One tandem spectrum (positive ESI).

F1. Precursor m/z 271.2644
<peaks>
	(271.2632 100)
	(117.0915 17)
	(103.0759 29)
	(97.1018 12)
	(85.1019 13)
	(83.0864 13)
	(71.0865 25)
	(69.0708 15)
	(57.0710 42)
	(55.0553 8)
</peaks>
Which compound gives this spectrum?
Ion C17H35O2+, likely [M+H]+ of C17H34O2; structure open. Confidence 0.99. It comes off at 4948 s.
Chance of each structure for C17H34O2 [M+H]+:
Methyl hexadecanoate, CCCCCCCCCCCCCCCC(=O)OC, p=38%
none of these, p=62%
Assigned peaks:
271.2632 = C17H35O2+ precursor
117.0915 = C6H13O2+
103.0759 = C5H11O2+
97.1018 = C7H13+
85.1019 = C6H13+
83.0864 = C6H11+
71.0865 = C5H11+
69.0708 = C5H9+
57.0710 = C4H9+
55.0553 = C4H7+

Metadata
Species: Streptomyces coelicolor
Acquired on: Diones UltiMate 3000
Preparation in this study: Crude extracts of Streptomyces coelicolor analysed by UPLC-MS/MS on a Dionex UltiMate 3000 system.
Data set: Streptomyces data August 2019
Tags: Streptomyces
